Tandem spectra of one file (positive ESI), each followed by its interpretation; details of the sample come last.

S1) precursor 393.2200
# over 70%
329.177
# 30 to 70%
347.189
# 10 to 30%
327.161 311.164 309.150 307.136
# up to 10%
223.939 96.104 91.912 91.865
No confident match or formula. Elutes at 494 s.

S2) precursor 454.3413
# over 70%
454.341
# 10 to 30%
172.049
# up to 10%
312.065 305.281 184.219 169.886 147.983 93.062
No confident match or formula. Elutes at 508 s.

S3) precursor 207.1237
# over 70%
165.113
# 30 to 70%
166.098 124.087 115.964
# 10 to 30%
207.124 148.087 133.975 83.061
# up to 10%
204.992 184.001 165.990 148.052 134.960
Ion formula C10H15N4O+; adduct and structure open. Elutes at 704 s.
Peaks: 83.061 C4H7N2+ | 124.087 C6H10N3+ (loss of C4H5NO) | 148.087 C8H10N3+ (loss of C2H5NO) | 165.113 C8H13N4+ (loss of C2H2O) | 166.098 C8H12N3O+ (loss of C2H3N) | 207.124 C10H15N4O+ (precursor)

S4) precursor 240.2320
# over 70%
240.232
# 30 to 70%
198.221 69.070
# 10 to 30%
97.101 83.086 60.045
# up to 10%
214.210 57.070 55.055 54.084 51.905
Ion formula C15H30NO+; adduct and structure open. Elutes at 711 s.
Peaks: 55.055 C4H7+ | 57.070 C4H9+ | 60.045 C2H6NO+ | 69.070 C5H9+ | 83.086 C6H11+ | 97.101 C7H13+ | 198.221 C13H28N+ (loss of C2H2O) | 240.232 C15H30NO+ (precursor)

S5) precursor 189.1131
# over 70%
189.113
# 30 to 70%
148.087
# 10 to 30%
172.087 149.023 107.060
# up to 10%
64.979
Ion formula C10H13N4+; adduct and structure open. Elutes at 524 s.
Peaks: 107.060 C6H7N2+ (loss of C4H6N2) | 148.087 C8H10N3+ (loss of C2H3N) | 172.087 C10H10N3+ (loss of NH3) | 189.113 C10H13N4+ (precursor)

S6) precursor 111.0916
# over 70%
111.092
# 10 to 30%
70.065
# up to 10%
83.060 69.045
Ion formula C6H11N2+; adduct and structure open. Elutes at 708 s.
Peaks: 69.045 C3H5N2+ (loss of C3H6) | 70.065 C4H8N+ (loss of C2H3N) | 83.060 C4H7N2+ (loss of C2H4) | 111.092 C6H11N2+ (precursor)

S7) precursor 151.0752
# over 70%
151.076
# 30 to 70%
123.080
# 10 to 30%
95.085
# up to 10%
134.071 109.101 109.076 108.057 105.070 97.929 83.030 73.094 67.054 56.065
Ion formula C9H11O2+; adduct and structure open. Elutes at 509 s.
Peaks: 67.054 C5H7+ (loss of C4H4O2) | 95.085 C7H11+ (loss of C2O2) | 105.070 C8H9+ (loss of CH2O2) | 123.080 C8H11O+ (loss of CO) | 151.076 C9H11O2+ (precursor)

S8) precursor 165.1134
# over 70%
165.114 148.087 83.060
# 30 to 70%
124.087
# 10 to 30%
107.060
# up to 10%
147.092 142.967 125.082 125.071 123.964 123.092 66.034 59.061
Ion formula C8H13N4+; adduct and structure open. Elutes at 707 s.
Peaks: 59.061 C2H7N2+ | 66.034 C4H4N+ (loss of C4H9N3) | 83.060 C4H7N2+ (loss of C4H6N2) | 107.060 C6H7N2+ (loss of C2H6N2) | 123.092 C7H11N2+ (loss of CH2N2) | 124.087 C6H10N3+ (loss of C2H3N) | 125.082 C5H9N4+ (loss of C3H4) | 148.087 C8H10N3+ (loss of NH3) | 165.114 C8H13N4+ (precursor)

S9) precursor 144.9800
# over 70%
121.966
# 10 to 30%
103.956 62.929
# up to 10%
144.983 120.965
Unassigned. Elutes at 610 s.

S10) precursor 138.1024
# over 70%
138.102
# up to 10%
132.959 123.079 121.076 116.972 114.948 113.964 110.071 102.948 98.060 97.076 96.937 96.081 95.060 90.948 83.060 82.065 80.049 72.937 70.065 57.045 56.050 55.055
Ion formula C7H12N3+; adduct and structure open. Elutes at 708 s.
Peaks: 55.055 C4H7+ (loss of C3H5N3) | 56.050 C3H6N+ (loss of C4H6N2) | 57.045 C2H5N2+ (loss of C5H7N) | 70.065 C4H8N+ (loss of C3H4N2) | 80.049 C5H6N+ (loss of C2H6N2) | 82.065 C5H8N+ (loss of C2H4N2) | 83.060 C4H7N2+ (loss of C3H5N) | 95.060 C5H7N2+ (loss of C2H5N) | 96.081 C6H10N+ (loss of CH2N2) | 97.076 C5H9N2+ (loss of C2H3N) | 110.071 C5H8N3+ (loss of C2H4) | 121.076 C7H9N2+ (loss of NH3) | 138.102 C7H12N3+ (precursor)

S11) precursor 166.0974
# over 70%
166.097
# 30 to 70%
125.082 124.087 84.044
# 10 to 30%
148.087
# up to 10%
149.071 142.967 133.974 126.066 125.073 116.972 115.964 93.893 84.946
Ion formula C8H12N3O+; adduct and structure open. Elutes at 702 s.
Peaks: 84.044 C4H6NO+ (loss of C4H6N2) | 124.087 C6H10N3+ (loss of C2H2O) | 126.066 C5H8N3O+ (loss of C3H4) | 148.087 C8H10N3+ (loss of H2O) | 149.071 C8H9N2O+ (loss of NH3) | 166.097 C8H12N3O+ (precursor)

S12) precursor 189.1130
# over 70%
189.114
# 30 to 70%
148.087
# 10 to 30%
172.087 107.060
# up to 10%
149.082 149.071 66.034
Ion formula C10H13N4+; adduct and structure open. Elutes at 707 s.
Peaks: 66.034 C4H4N+ | 107.060 C6H7N2+ (loss of C4H6N2) | 148.087 C8H10N3+ (loss of C2H3N) | 149.082 C7H9N4+ (loss of C3H4) | 172.087 C10H10N3+ (loss of NH3) | 189.114 C10H13N4+ (precursor)

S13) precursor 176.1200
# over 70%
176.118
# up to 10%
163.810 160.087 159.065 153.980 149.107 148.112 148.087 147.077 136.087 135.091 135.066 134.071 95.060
Ion formula C10H14N3+; adduct and structure open. Elutes at 709 s.
Peaks: 95.060 C5H7N2+ (loss of C5H7N) | 134.071 C7H8N3+ (loss of C3H6) | 135.091 C8H11N2+ (loss of C2H3N) | 136.087 C7H10N3+ (loss of C3H4) | 148.087 C8H10N3+ (loss of C2H4) | 149.107 C9H13N2+ (loss of HCN) | 160.087 C9H10N3+ (loss of CH4) | 176.118 C10H14N3+ (precursor)

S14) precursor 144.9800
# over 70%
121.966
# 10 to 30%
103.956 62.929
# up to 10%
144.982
Not annotated. Elutes at 700 s.

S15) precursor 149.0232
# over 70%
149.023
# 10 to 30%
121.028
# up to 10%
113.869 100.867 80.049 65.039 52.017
Ion formula C8H5O3+; adduct and structure open. Elutes at 543 s.
Peaks: 65.039 C5H5+ (loss of C3O3) | 121.028 C7H5O2+ (loss of CO) | 149.023 C8H5O3+ (precursor)

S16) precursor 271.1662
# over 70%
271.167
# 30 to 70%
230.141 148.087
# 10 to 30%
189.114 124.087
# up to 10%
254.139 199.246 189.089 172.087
Best ion formula, uncertain: C14H19N6+. Elutes at 710 s.
Peaks: 124.087 C6H10N3+ | 148.087 C8H10N3+ | 172.087 C10H10N3+ (loss of C4H9N3) | 189.089 C8H9N6+ (loss of C6H10) | 189.114 C10H13N4+ (loss of C4H6N2) | 230.141 C12H16N5+ (loss of C2H3N) | 254.139 C14H16N5+ (loss of NH3) | 271.167 C14H19N6+ (precursor)

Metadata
Organism: Mus musculus
Acquired on: Q Exactive
Preparation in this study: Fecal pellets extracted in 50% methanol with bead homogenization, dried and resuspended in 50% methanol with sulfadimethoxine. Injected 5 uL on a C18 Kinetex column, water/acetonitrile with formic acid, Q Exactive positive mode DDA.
Setting: chronic disruption of rhythms
Material: feces
Method: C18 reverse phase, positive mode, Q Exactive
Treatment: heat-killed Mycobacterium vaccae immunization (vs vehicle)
Strain: C57BL/6N
Time: day 48
Social defeat: SHC
Latitude and longitude as deposited: 40.10 N, 107.25 W
Dataset: ONR Primary - Stool
Keywords: GNPS, stool, sleep, metabolomics
Repository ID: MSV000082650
